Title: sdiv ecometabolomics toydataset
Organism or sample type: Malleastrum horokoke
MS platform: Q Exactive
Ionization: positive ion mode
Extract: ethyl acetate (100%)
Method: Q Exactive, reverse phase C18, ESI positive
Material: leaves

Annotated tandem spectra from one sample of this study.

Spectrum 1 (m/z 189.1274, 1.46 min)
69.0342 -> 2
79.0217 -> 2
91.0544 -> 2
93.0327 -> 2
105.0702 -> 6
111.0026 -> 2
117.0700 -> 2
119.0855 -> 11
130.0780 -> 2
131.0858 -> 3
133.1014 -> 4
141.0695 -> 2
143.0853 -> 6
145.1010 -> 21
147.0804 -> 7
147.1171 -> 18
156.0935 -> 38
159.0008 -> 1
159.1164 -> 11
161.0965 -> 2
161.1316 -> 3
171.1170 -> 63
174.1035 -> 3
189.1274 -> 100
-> The ion is C13H17O+.
Peaks:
105.0702 C8H9+ (loss of C5H8O)
119.0855 C9H11+ (loss of C4H6O)
131.0858 C10H11+ (loss of C3H6O)
133.1014 C10H13+ (loss of C3H4O)
143.0853 C11H11+ (loss of C2H6O)
145.1010 C11H13+ (loss of C2H4O)
147.0804 C10H11O+ (loss of C3H6)
147.1171 C11H15+ (loss of C2H2O)
156.0935 C12H12+•
159.1164 C12H15+ (loss of CH2O)
171.1170 C13H15+ (loss of H2O)
189.1274 precursor

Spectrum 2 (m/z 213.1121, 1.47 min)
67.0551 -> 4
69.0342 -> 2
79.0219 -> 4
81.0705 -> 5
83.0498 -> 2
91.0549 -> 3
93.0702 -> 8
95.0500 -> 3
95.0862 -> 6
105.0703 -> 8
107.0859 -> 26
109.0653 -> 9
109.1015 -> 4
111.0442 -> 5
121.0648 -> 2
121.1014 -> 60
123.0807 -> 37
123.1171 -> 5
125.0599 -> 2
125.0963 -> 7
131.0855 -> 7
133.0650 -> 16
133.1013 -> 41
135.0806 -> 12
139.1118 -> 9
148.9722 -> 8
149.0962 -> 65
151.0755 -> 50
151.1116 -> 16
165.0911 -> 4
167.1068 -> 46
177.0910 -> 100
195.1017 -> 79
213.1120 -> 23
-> Likely formula C11H16O4 ([M+H]+, ion C11H17O4+).
Peaks:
81.0705 C6H9+
93.0702 C7H9+
95.0862 C7H11+
105.0703 C8H9+
107.0859 C8H11+
109.0653 C7H9O+
109.1015 C8H13+
111.0442 C6H7O2+
121.1014 C9H13+ (loss of C2H4O4)
123.0807 C8H11O+ (loss of C3H6O3)
123.1171 C9H15+ (loss of C2H2O4)
125.0963 C8H13O+ (loss of C3H4O3)
131.0855 C10H11+ (loss of CH6O4)
133.0650 C9H9O+ (loss of C2H8O3)
133.1013 C10H13+ (loss of CH4O4)
135.0806 C9H11O+ (loss of C2H6O3)
139.1118 C9H15O+ (loss of C2H2O3)
149.0962 C10H13O+ (loss of CH2O2 + H2O)
151.0755 C9H11O2+ (loss of C2H6O2)
151.1116 C10H15O+ (loss of CH2O3)
165.0911 C10H13O2+ (loss of CH4O2)
167.1068 C10H15O2+ (loss of CH2O2)
177.0910 C11H13O2+ (loss of 2 H2O)
195.1017 C11H15O3+ (loss of H2O)
213.1120 precursor

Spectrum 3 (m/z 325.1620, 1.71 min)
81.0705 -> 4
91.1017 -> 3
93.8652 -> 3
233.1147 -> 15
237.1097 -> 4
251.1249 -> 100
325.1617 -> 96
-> The ion is C15H26NaO6+.
Candidates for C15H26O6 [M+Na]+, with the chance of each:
Tributyrin (C4:0), CCCC(=O)OCC(COC(=O)CCC)OC(=O)CCC (0.16)
none of these (0.84)
Peaks:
233.1147 C12H18NaO3+ (loss of C3H8O3)
251.1249 C12H20NaO4+ (loss of C3H6O2)
325.1617 precursor

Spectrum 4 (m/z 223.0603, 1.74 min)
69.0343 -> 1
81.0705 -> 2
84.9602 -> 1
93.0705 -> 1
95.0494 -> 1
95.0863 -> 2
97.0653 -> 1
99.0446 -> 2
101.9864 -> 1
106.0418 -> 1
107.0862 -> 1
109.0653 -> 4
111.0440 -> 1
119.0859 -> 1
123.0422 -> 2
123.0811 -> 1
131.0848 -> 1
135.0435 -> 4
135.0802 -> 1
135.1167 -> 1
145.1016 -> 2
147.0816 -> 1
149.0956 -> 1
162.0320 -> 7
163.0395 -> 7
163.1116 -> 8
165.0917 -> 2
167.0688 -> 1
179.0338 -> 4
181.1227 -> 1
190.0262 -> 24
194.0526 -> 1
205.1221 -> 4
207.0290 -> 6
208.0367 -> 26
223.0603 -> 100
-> Likely formula C11H10O5 ([M+H]+, ion C11H11O5+).
Candidates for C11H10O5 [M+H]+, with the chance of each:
Fraxidin, COc1cc2ccc(=O)oc2c(O)c1OC (0.06)
Isofraxidin, COc1cc2ccc(=O)oc2c(OC)c1O (0.05)
6-hydroxy-7,8-dimethoxycoumarin, COc1c(O)cc2ccc(=O)oc2c1OC (0.03)
none of these (0.86)
Peaks:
69.0343 C4H5O+
93.0705 C7H9+
95.0494 C6H7O+
99.0446 C5H7O2+
107.0862 C8H11+
109.0653 C7H9O+
123.0811 C8H11O+ (loss of C3O4)
135.0435 C8H7O2+ (loss of C3H4O3)
135.0802 C9H11O+ (loss of C2O4)
162.0320 C9H6O3+•
163.0395 C9H7O3+ (loss of C2H4O2)
179.0338 C9H7O4+ (loss of C2H4O)
190.0262 C10H6O4+•
207.0290 C10H7O5+ (loss of CH4)
208.0367 C10H8O5+•
223.0603 precursor

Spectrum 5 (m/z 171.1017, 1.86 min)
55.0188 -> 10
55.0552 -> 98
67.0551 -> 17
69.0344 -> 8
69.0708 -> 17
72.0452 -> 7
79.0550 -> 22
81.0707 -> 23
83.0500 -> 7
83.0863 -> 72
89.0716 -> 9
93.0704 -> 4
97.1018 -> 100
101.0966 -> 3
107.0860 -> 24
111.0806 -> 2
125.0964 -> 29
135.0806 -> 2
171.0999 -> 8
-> The ion is C9H15O3+. Likely class: Lactones.
Peaks:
55.0188 C3H3O+
55.0552 C4H7+
67.0551 C5H7+
69.0344 C4H5O+
69.0708 C5H9+
79.0550 C6H7+ (loss of C3H8O3)
81.0707 C6H9+ (loss of C3H6O3)
83.0500 C5H7O+ (loss of C4H8O2)
83.0863 C6H11+ (loss of C3H4O3)
93.0704 C7H9+ (loss of C2H6O3)
97.1018 C7H13+ (loss of C2H2O3)
107.0860 C8H11+ (loss of CH2O2 + H2O)
125.0964 C8H13O+ (loss of CH2O2)

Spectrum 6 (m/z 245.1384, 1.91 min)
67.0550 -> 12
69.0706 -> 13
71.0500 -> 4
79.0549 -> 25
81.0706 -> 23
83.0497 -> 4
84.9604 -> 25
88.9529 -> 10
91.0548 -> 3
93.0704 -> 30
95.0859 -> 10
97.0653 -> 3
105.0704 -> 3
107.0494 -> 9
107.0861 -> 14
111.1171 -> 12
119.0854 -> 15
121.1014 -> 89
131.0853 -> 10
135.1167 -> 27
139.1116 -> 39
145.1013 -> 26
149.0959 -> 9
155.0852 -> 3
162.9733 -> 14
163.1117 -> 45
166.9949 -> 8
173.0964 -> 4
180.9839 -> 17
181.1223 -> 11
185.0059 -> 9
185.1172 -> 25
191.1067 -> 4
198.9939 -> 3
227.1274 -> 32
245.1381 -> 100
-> Likely formula C12H20O5 ([M+H]+, ion C12H21O5+).
Candidates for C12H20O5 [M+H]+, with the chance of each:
Pandangolide 1a, CC1CCCCCC(O)C(=O)C(O)CC(=O)O1 (0.09)
6-[5-(carboxymethyl)oxolan-2-yl]hexanoic acid, O=C(O)CCCCCC1CCC(CC(=O)O)O1 (0.05)
O=C(O)CCCCCCCC1OC(=O)CC1O (0.03)
none of these (0.83)
Peaks:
67.0550 C5H7+
69.0706 C5H9+
71.0500 C4H7O+
79.0549 C6H7+
81.0706 C6H9+
83.0497 C5H7O+
93.0704 C7H9+
95.0859 C7H11+
107.0494 C7H7O+
107.0861 C8H11+
111.1171 C8H15+
119.0854 C9H11+
121.1014 C9H13+
131.0853 C10H11+
135.1167 C10H15+
139.1116 C9H15O+
145.1013 C11H13+
149.0959 C10H13O+ (loss of C2H8O4)
163.1117 C11H15O+ (loss of CH6O4)
173.0964 C12H13O+ (loss of H8O4)
181.1223 C11H17O2+ (loss of CH2O2 + H2O)
185.1172 C10H17O3+ (loss of C2H4O2)
191.1067 C12H15O2+ (loss of 3 H2O)
227.1274 C12H19O4+ (loss of H2O)
245.1381 precursor

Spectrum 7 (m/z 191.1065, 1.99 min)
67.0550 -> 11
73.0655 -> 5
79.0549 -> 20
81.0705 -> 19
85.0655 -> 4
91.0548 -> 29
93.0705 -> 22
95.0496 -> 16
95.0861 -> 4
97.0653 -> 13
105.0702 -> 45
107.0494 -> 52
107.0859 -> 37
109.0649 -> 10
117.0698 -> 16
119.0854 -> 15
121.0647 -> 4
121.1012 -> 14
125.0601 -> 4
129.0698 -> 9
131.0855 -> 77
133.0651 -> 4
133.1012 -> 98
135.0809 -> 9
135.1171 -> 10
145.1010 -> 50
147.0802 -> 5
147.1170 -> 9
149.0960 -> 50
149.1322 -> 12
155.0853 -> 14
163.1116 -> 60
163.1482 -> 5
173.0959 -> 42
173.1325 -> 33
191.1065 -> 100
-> The ion is C12H15O2+.
Peaks:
67.0550 C5H7+
73.0655 C4H9O+
79.0549 C6H7+
81.0705 C6H9+
85.0655 C5H9O+
91.0548 C7H7+
93.0705 C7H9+ (loss of C5H6O2)
95.0496 C6H7O+ (loss of C6H8O)
97.0653 C6H9O+ (loss of C6H6O)
105.0702 C8H9+ (loss of C4H6O2)
107.0494 C7H7O+ (loss of C5H8O)
107.0859 C8H11+ (loss of C4H4O2)
109.0649 C7H9O+ (loss of C5H6O)
117.0698 C9H9+ (loss of C3H6O2)
119.0854 C9H11+ (loss of C3H4O2)
121.1012 C9H13+ (loss of C3H2O2)
125.0601 C7H9O2+ (loss of C5H6)
129.0698 C10H9+ (loss of C2H6O2)
131.0855 C10H11+ (loss of C2H4O2)
133.0651 C9H9O+ (loss of C3H6O)
133.1012 C10H13+ (loss of C2H2O2)
135.0809 C9H11O+ (loss of C3H4O)
135.1171 C10H15+ (loss of C2O2)
145.1010 C11H13+ (loss of CH2O2)
147.0802 C10H11O+ (loss of C2H4O)
147.1170 C11H15+ (loss of CO2)
149.0960 C10H13O+ (loss of C2H2O)
155.0853 C12H11+ (loss of 2 H2O)
163.1116 C11H15O+ (loss of CO)
173.0959 C12H13O+ (loss of H2O)
191.1065 precursor

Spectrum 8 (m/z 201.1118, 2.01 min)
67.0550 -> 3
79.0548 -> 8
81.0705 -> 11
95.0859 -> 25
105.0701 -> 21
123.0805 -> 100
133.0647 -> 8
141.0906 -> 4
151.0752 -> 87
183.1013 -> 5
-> The ion is C10H17O4+.
Peaks:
79.0548 C6H7+
81.0705 C6H9+
95.0859 C7H11+
105.0701 C8H9+ (loss of C2H8O4)
123.0805 C8H11O+ (loss of C2H6O3)
133.0647 C9H9O+ (loss of CH8O3)
151.0752 C9H11O2+ (loss of CH6O2)
183.1013 C10H15O3+ (loss of H2O)

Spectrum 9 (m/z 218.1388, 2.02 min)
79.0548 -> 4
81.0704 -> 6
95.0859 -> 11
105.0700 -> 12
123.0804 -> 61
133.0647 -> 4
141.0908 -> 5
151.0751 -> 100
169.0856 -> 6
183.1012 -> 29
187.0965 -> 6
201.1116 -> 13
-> The ion is C10H20NO4+.
Peaks:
81.0704 C6H9+
95.0859 C7H11+
105.0700 C8H9+
123.0804 C8H11O+ (loss of C2H9NO3)
133.0647 C9H9O+ (loss of CH11NO3)
141.0908 C8H13O2+ (loss of C2H7NO2)
151.0751 C9H11O2+ (loss of CH9NO2)
169.0856 C9H13O3+ (loss of CH7NO)
183.1012 C10H15O3+ (loss of H2O + NH3)
187.0965 C9H15O4+ (loss of CH5N)

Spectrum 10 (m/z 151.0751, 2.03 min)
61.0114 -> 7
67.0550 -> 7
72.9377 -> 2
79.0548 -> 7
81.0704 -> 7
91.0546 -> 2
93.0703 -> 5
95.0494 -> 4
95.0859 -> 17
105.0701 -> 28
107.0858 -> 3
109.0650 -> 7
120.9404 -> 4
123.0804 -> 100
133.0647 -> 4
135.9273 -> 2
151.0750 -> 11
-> The ion is C9H11O2+. May be an in-source fragment of 8.
Peaks:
67.0550 C5H7+ (loss of C4H4O2)
79.0548 C6H7+ (loss of C3H4O2)
81.0704 C6H9+ (loss of C3H2O2)
93.0703 C7H9+ (loss of C2H2O2)
95.0859 C7H11+ (loss of C2O2)
105.0701 C8H9+ (loss of CH2O2)
109.0650 C7H9O+ (loss of C2H2O)
123.0804 C8H11O+ (loss of CO)
133.0647 C9H9O+ (loss of H2O)
151.0750 precursor

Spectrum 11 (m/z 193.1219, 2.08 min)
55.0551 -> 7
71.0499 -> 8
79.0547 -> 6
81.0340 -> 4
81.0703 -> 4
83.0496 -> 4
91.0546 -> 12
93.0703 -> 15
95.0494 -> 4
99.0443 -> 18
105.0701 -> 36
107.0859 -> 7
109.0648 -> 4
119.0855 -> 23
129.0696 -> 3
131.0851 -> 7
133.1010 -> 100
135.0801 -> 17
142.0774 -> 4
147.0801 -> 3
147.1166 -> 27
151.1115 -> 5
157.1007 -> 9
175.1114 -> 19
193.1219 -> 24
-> The ion is C12H17O2+.
Peaks:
55.0551 C4H7+
71.0499 C4H7O+
79.0547 C6H7+
81.0703 C6H9+
91.0546 C7H7+
93.0703 C7H9+
95.0494 C6H7O+ (loss of C6H10O)
99.0443 C5H7O2+ (loss of C7H10)
105.0701 C8H9+ (loss of C4H8O2)
107.0859 C8H11+ (loss of C4H6O2)
119.0855 C9H11+ (loss of C3H6O2)
131.0851 C10H11+ (loss of C2H6O2)
133.1010 C10H13+ (loss of C2H4O2)
135.0801 C9H11O+ (loss of C3H6O)
147.1166 C11H15+ (loss of CH2O2)
151.1115 C10H15O+ (loss of C2H2O)
157.1007 C12H13+ (loss of 2 H2O)
175.1114 C12H15O+ (loss of H2O)
193.1219 precursor

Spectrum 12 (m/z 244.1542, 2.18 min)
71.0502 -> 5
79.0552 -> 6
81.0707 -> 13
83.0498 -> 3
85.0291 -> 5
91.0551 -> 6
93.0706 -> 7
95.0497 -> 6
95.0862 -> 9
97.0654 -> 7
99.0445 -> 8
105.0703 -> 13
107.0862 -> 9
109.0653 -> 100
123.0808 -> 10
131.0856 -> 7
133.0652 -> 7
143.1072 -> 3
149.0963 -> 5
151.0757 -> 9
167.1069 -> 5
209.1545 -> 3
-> Likely formula C12H18O4 ([M+NH4]+, ion C12H22NO4+).
Peaks:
71.0502 C4H7O+
79.0552 C6H7+
81.0707 C6H9+
85.0291 C4H5O2+
91.0551 C7H7+
93.0706 C7H9+
95.0497 C6H7O+
95.0862 C7H11+
97.0654 C6H9O+
99.0445 C5H7O2+
105.0703 C8H9+
107.0862 C8H11+
109.0653 C7H9O+
123.0808 C8H11O+
131.0856 C10H11+
133.0652 C9H9O+
149.0963 C10H13O+ (loss of C2H9NO3)
151.0757 C9H11O2+ (loss of C3H11NO2)
167.1069 C10H15O2+ (loss of C2H7NO2)
